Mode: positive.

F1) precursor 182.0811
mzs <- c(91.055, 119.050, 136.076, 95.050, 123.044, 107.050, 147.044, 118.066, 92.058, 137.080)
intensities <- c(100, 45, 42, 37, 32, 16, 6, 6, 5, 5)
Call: Tyrosine, C9H11NO3, [M+H]+, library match (level 2). SMILES NC(Cc1ccc(O)cc1)C(=O)O. Retention 19 s.
Peaks:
  m/z 147.044 C9H7O2+ (loss of H2O + NH3)
  m/z 136.076 C8H10NO+ tyrosine immonium
  m/z 123.044 C7H7O2+ (loss of C2H5NO)
  m/z 119.050 C8H7O+ (loss of CH5NO2)
  m/z 107.050 C7H7O+ hydroxybenzyl
  m/z 95.050 C6H7O+ (*c1ccc(O)cc1)
  m/z 91.055 C7H7+ benzyl/tropylium

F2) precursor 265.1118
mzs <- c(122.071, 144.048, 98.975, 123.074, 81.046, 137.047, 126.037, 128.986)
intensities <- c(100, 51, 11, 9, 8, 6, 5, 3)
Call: The ion is C12H17N4OS+. Class: Diazines. Estimated probability 1.00. Retention 19 s.
Peaks:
  m/z 144.048 C6H10NOS+
  m/z 126.037 C6H8NS+
  m/z 122.071 C6H8N3+

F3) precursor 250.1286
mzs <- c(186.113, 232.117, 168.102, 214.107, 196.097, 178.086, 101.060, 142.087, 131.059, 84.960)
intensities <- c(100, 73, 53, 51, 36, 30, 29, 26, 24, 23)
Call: C10H20NO6+; most likely C10H19NO6 as [M+H]+. No structure assigned. Estimated probability 0.97. Retention 22 s.
Peaks:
  m/z 232.117 C10H18NO5+ (loss of H2O)
  m/z 214.107 C10H16NO4+ (loss of 2 H2O)
  m/z 196.097 C10H14NO3+ (loss of 3 H2O)
  m/z 186.113 C9H16NO3+ (loss of CH2O2 + H2O)
  m/z 178.086 C10H12NO2+ (loss of H8O4)
  m/z 168.102 C9H14NO2+ (loss of CH6O4)
  m/z 142.087 C7H12NO2+
  m/z 101.060 C5H9O2+
Candidates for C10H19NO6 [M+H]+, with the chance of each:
  O=C(O)CCCCNCC(=O)C(O)C(O)CO (in silico), p=0.06
  O=C(O)CCCCNCC1(O)OCC(O)C1O, p=0.05
  not listed, p=0.89

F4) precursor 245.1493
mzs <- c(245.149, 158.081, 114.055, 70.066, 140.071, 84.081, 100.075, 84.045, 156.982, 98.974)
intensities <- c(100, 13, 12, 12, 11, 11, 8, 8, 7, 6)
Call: The ion is C11H21N2O4+. Estimated probability 0.99. Retention 23 s.
Peaks:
  m/z 245.149 precursor
  m/z 158.081 C7H12NO3+ (loss of C4H9NO)
  m/z 140.071 C7H10NO2+
  m/z 114.055 C5H8NO2+
  m/z 100.075 C5H10NO+
  m/z 84.081 C5H10N+
  m/z 84.045 C4H6NO+
  m/z 70.066 C4H8N+

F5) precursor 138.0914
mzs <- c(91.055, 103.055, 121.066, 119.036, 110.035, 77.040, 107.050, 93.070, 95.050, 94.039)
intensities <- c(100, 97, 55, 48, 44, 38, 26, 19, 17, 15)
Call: The ion is C8H12NO+. Estimated probability 1.00. Retention 29 s.
Peaks:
  m/z 121.066 C8H9O+ (loss of NH3)
  m/z 107.050 C7H7O+ (loss of CH5N)
  m/z 103.055 C8H7+ (loss of H2O + NH3)
  m/z 95.050 C6H7O+ (loss of C2H5N)
  m/z 93.070 C7H9+ (loss of CH3NO)
  m/z 91.055 C7H7+ (loss of CH5NO)

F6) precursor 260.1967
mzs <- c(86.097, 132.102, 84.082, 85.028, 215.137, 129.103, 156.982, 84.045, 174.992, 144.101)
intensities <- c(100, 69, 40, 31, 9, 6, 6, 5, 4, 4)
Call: The ion is C12H26N3O3+. Class: Carboxylic acids and derivatives. Estimated probability 0.96. Retention 29 s.
Peaks:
  m/z 132.102 C6H14NO2+
  m/z 129.103 C6H13N2O+
  m/z 86.097 C5H12N+
  m/z 85.028 C4H5O2+
  m/z 84.045 C4H6NO+

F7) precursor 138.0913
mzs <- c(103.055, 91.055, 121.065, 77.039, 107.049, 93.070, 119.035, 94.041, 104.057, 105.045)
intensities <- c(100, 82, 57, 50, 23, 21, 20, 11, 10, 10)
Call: Tentative: Tyramine (C8H11NO, [M+H]+), c1(O)ccc(CCN)cc1, or a close isomer. Retention 31 s.
Peaks:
  m/z 121.065 C8H9O+ (loss of NH3)
  m/z 103.055 C8H7+ (loss of H2O + NH3)
  m/z 93.070 C7H9+ (loss of CH3NO)
  m/z 91.055 C7H7+ (loss of CH5NO)
  m/z 77.039 C6H5+ (loss of C2H7NO)

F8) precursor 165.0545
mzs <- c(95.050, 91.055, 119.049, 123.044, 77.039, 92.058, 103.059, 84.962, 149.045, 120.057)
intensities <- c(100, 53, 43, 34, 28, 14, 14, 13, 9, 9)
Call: The ion is C9H9O3+. Estimated probability 1.00. Retention 32 s.
Peaks:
  m/z 123.044 C7H7O2+ (loss of C2H2O)
  m/z 119.049 C8H7O+ (loss of CH2O2)
  m/z 95.050 C6H7O+ (loss of C3H2O2)
  m/z 91.055 C7H7+ (loss of C2H2O3)
  m/z 77.039 C6H5+ (loss of C3H4O3)

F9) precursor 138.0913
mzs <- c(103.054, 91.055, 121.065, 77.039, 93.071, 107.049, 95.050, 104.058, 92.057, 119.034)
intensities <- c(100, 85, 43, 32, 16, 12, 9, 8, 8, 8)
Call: C8H11NO, [M+H]+: Tyramine or an isomer (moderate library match). NCCc1ccc(O)cc1. Retention 32 s.
Peaks:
  m/z 121.065 C8H9O+ (loss of NH3)
  m/z 103.054 C8H7+ (loss of H2O + NH3)
  m/z 95.050 C6H7O+ (loss of C2H5N)
  m/z 91.055 C7H7+ (loss of CH5NO)
  m/z 77.039 C6H5+ (loss of C2H7NO)

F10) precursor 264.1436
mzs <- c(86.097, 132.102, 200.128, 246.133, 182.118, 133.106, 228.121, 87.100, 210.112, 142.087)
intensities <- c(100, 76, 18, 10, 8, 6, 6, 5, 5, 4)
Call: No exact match. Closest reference: 3-hydroxypentanoyl leucine, CCC(O)CC(=O)NC(CC(C)C)C(=O)O ([M+H]+ 232.1543), shifted by +31.9898 (+O2). Ion C11H22NO6+, neutral C11H21NO6. The scaffold is a hypothesis. Retention 36 s.
Peaks:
  m/z 246.133 C11H20NO5+ (loss of H2O)
  m/z 200.128 C10H18NO3+ (loss of CH2O2 + H2O)
  m/z 132.102 C6H14NO2+
  m/z 86.097 C5H12N+

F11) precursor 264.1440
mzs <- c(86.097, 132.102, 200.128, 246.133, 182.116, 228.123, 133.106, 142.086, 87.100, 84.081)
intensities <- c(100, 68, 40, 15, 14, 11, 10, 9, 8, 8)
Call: C11H22NO6+; most likely C11H21NO6 as [M+H]+. No structure assigned. Estimated probability 0.92. Retention 37 s.
Peaks:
  m/z 246.133 C11H20NO5+ (loss of H2O)
  m/z 228.123 C11H18NO4+ (loss of 2 H2O)
  m/z 200.128 C10H18NO3+ (loss of CH2O2 + H2O)
  m/z 142.086 C7H12NO2+
  m/z 132.102 C6H14NO2+
  m/z 86.097 C5H12N+
  m/z 84.081 C5H10N+
Candidates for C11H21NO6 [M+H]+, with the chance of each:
  CC(C)CC(NCC(=O)C(O)C(O)CO)C(=O)O, p=0.08
  CC(C)CC(NC1OC(CO)C(O)C1O)C(=O)O (in silico), p=0.03
  CC(C)CC(NC(=O)CC(O)C(O)CO)C(=O)O (in silico), p=0.03
  not listed, p=0.86

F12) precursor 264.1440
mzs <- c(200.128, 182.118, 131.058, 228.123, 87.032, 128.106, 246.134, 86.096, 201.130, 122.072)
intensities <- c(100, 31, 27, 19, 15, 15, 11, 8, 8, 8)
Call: C11H22NO6+; most likely C11H21NO6 as [M+H]+. No structure assigned. Estimated probability 0.98. Retention 50 s.
Peaks:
  m/z 246.134 C11H20NO5+ (loss of H2O)
  m/z 228.123 C11H18NO4+ (loss of 2 H2O)
  m/z 200.128 C10H18NO3+ (loss of CH2O2 + H2O)
  m/z 182.118 C10H16NO2+ (loss of CH6O4)
  m/z 128.106 C7H14NO+
  m/z 86.096 C5H12N+
Candidates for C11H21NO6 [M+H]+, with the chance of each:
  CC(C)CC(NCC(=O)C(O)C(O)CO)C(=O)O, p=0.19
  CC(C)CC(NCC1(O)OCC(O)C1O)C(=O)O (in silico), p=0.16
  not listed, p=0.65

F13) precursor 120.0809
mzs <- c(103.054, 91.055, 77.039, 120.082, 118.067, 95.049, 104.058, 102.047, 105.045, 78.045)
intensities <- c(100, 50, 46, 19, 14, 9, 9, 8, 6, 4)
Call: The ion is C8H10N+. Estimated probability 1.00. Retention 61 s.
Peaks:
  m/z 120.082 precursor
  m/z 103.054 C8H7+ (loss of NH3)
  m/z 91.055 C7H7+ (loss of CH3N)
  m/z 77.039 C6H5+ (loss of C2H5N)

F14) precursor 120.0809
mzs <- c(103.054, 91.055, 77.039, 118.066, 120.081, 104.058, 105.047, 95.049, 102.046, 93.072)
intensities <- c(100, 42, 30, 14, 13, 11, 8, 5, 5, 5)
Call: The ion is C8H10N+. Estimated probability 1.00. Retention 66 s.
Peaks:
  m/z 120.081 precursor
  m/z 103.054 C8H7+ (loss of NH3)
  m/z 91.055 C7H7+ (loss of CH3N)
  m/z 77.039 C6H5+ (loss of C2H5N)

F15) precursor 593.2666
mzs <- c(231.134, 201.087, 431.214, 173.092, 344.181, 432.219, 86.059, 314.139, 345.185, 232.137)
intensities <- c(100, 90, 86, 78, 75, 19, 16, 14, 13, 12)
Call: C24H41N4O13+; most likely C24H40N4O13 as [M+H]+. No structure assigned. Estimated probability 0.93. Retention 70 s.
Peaks:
  m/z 431.214 C18H31N4O8+
  m/z 344.181 C15H26N3O6+
  m/z 314.139 C18H20NO4+
  m/z 231.134 C10H19N2O4+
  m/z 201.087 C8H13N2O4+
  m/z 173.092 C7H13N2O3+
Candidates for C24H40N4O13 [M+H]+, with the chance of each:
  CC(C)C(NC(=O)C1CC(O)CN1C(=O)C1CC(O)CN1C(=O)C(N)COC1OC(CO)C(O)C(O)C1O)C(=O)O (in silico), p=0.14
  not listed, p=0.86

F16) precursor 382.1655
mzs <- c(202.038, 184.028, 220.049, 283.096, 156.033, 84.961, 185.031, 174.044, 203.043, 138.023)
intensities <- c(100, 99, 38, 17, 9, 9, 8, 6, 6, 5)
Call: Unassigned. Retention 76 s.

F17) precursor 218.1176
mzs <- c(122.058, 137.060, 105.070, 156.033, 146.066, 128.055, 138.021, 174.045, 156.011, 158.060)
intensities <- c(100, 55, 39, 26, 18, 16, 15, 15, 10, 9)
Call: No confident match or formula. Retention 81 s.

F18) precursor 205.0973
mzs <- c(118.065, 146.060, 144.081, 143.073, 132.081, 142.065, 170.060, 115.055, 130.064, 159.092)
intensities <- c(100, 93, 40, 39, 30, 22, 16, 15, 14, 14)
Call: Putatively Tryptophan (C11H12N2O2, [M+H]+): NC(Cc1c[nH]c2ccccc12)C(=O)O. Retention 160 s.
Peaks:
  m/z 170.060 C11H8NO+ (loss of H2O + NH3)
  m/z 159.092 C10H11N2+ tryptophan immonium
  m/z 146.060 C9H8NO+ (loss of C2H5NO)
  m/z 144.081 C10H10N+ (loss of CH3NO2)
  m/z 143.073 C10H9N+•
  m/z 142.065 C10H8N+ (loss of CH5NO2)
  m/z 132.081 C9H10N+ (*Cc1c[nH]c2ccccc12)
  m/z 118.065 C8H8N+ (*c1c[nH]c2ccccc12)
  m/z 115.055 C9H7+ (loss of C2H6N2O2)

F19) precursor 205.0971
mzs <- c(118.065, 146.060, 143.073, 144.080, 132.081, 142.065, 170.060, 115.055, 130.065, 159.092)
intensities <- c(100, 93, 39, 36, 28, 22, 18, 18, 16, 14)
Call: C11H12N2O2, seen as [M+H]+. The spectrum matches Tryptophan, NC(Cc1c[nH]c2ccccc12)C(=O)O (MSI level 2). Retention 161 s.
Peaks:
  m/z 170.060 C11H8NO+ (loss of H2O + NH3)
  m/z 159.092 C10H11N2+ tryptophan immonium
  m/z 146.060 C9H8NO+ (loss of C2H5NO)
  m/z 144.080 C10H10N+ (loss of CH3NO2)
  m/z 143.073 C10H9N+•
  m/z 142.065 C10H8N+ (loss of CH5NO2)
  m/z 132.081 C9H10N+ (*Cc1c[nH]c2ccccc12)
  m/z 130.065 C9H8N+ indolylmethyl (quinolinium)
  m/z 118.065 C8H8N+ (*c1c[nH]c2ccccc12)
  m/z 115.055 C9H7+ (loss of C2H6N2O2)

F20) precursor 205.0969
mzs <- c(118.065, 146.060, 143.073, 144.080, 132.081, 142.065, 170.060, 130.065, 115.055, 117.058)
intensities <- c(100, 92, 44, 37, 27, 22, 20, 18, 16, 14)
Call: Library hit: Tryptophan; C11H12N2O2; [M+H]+; OC(=O)C(N)Cc1c[nH]c2ccccc12. Retention 163 s.
Peaks:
  m/z 170.060 C11H8NO+ (loss of H2O + NH3)
  m/z 146.060 C9H8NO+ (loss of C2H5NO)
  m/z 144.080 C10H10N+ (loss of CH3NO2)
  m/z 143.073 C10H9N+•
  m/z 142.065 C10H8N+ (loss of CH5NO2)
  m/z 132.081 C9H10N+ (*Cc1c[nH]c2ccccc12)
  m/z 130.065 C9H8N+ indolylmethyl (quinolinium)
  m/z 118.065 C8H8N+ (*c1c[nH]c2ccccc12)
  m/z 117.058 C8H7N+•
  m/z 115.055 C9H7+ (loss of C2H6N2O2)

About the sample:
Organism or sample type: Acinonyx jubatus
MS platform: maXis
Health: healthy
Material: feces
Method: C18 positive ESI maXis
Project: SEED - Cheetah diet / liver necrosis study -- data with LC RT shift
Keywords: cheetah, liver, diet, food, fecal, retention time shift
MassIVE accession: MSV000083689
